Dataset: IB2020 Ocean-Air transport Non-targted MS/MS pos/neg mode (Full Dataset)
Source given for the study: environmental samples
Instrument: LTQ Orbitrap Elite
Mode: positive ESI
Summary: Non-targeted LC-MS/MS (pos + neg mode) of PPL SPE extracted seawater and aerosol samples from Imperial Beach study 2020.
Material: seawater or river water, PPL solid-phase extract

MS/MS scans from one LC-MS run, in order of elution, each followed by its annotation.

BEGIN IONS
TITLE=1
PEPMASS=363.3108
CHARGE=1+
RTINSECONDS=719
57.0695 10 C4H9+
69.0696 1
71.0851 20 C5H11+
73.0643 3
83.0848 2
85.1007 20 C6H13+
87.0437 2
89.0591 100
90.0623 2
97.1006 3
99.1163 2
107.0697 12 C4H11O3+
111.1161 2
113.1316 1
117.0906 1
130.0856 5
133.0854 56
134.0882 1
151.0959 12 C6H15O4+
177.1115 8
195.1221 19 C8H19O5+ loss of C12H24
END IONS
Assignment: [M+H]+ of C20H42O5: 3,6,9,12-Tetraoxatetracosan-1-ol, CCCCCCCCCCCCOCCOCCOCCOCCO, or an isomer much like it. Likely class: Organooxygen compounds.
Candidates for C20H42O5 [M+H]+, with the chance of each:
- 3,6,9,12-Tetraoxatetracosan-1-ol, CCCCCCCCCCCCOCCOCCOCCOCCO (44%)
- other (56%)

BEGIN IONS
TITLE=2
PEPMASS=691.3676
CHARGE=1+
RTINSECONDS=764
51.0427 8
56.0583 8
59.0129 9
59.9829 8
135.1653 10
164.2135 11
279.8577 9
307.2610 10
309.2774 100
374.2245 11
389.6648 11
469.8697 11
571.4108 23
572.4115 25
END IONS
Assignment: Unknown.

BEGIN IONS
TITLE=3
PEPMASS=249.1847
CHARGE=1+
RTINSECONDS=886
119.0846 3 C9H11+ loss of C7H14O2
121.1005 3 C9H13+ loss of C7H12O2
133.1005 6 C10H13+ loss of C6H12O2
135.1163 3 C10H15+ loss of C6H10O2
147.1163 4 C11H15+ loss of C5H10O2
151.1112 2 C10H15O+ loss of C6H10O
157.0999 2
161.0955 8 C11H13O+ loss of C5H12O
161.1321 3 C12H17+ loss of C4H8O2
165.1271 3 C11H17O+ loss of C5H8O
167.1060 5 C10H15O2+ loss of C6H10
171.1162 4 C13H15+ loss of C3H10O2
173.1317 3 C13H17+ loss of C3H8O2
175.0755 3
175.1108 8 C12H15O+ loss of C4H10O
175.1473 9 C13H19+ loss of C3H6O2
179.1059 2
185.1319 2
189.0901 5
189.1268 11 C13H17O+ loss of C3H8O
189.1631 11 C14H21+ loss of C2H4O2
191.1427 4 C13H19O+ loss of C3H6O
193.1214 5 C12H17O2+ loss of C4H8
203.1062 3
203.1425 4 C14H19O+ loss of C2H6O
203.1784 4 C15H23+ loss of CH2O2
205.1583 3 C14H21O+ loss of C2H4O
207.1375 4 C13H19O2+ loss of C3H6
207.1733 3 C14H23O+ loss of C2H2O
213.1631 4 C16H21+ loss of 2 H2O
217.1218 8
217.1570 3 C15H21O+ loss of CH4O
231.1012 3
231.1413 6
231.1735 59 C16H23O+ loss of H2O
249.1837 100 precursor
END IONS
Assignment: Ion C16H25O2+, likely [M+H]+ of C16H24O2; structure open.
Candidates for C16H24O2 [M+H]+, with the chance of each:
- CC1=C2CC3CC(CO)C(C)C2(CC1=O)C3(C)C (5%)
- CCC12CCC3=C(C)C(=O)CCC3C1CCC2O (3%)
- C=C1CC2(C)CC3C(C(C)(C)O)CC(C)(C2=O)C13 (3%)
- other (89%)

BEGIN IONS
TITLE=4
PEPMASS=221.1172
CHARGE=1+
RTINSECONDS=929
105.0693 4 C8H9+ loss of C5H8O3
107.0850 3 C8H11+ loss of C5H6O3
109.0636 2 C7H9O+ loss of C6H8O2
119.0852 5 C9H11+ loss of C4H6O3
123.0795 2 C8H11O+ loss of C5H6O2
133.0645 2 C9H9O+ loss of C4H8O2
133.1003 6 C10H13+ loss of C3H4O3
137.0591 3 C8H9O2+ loss of C5H8O
145.0649 2 C10H9O+ loss of C3H8O2
147.0798 10 C10H11O+ loss of C3H6O2
147.1161 11 C11H15+ loss of C2H2O3
151.0750 4 C9H11O2+ loss of C4H6O
157.1006 2 C12H13+ loss of CH2O2 + H2O
161.0588 9 C10H9O2+ loss of C3H8O
161.0953 20 C11H13O+ loss of C2H4O2
161.1315 15
165.0534 13 C9H9O3+ loss of C4H8
165.0909 4 C10H13O2+ loss of C3H4O
175.0735 6
175.1109 9 C12H15O+ loss of CH2O2
175.1473 8
179.0697 10 C10H11O3+ loss of C3H6
179.1055 18 C11H15O2+ loss of C2H2O
179.1423 3
185.1324 4
189.0540 2
189.0901 7 C12H13O2+ loss of CH4O
193.0855 5 C11H13O3+ loss of C2H4
193.0996 2
193.1217 5 C12H17O2+ loss of CO
193.1580 6
203.0695 7
203.1052 10 C13H15O2+ loss of H2O
203.1416 10
203.1791 5
221.1150 100 precursor
END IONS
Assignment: The ion is C13H17O3+.
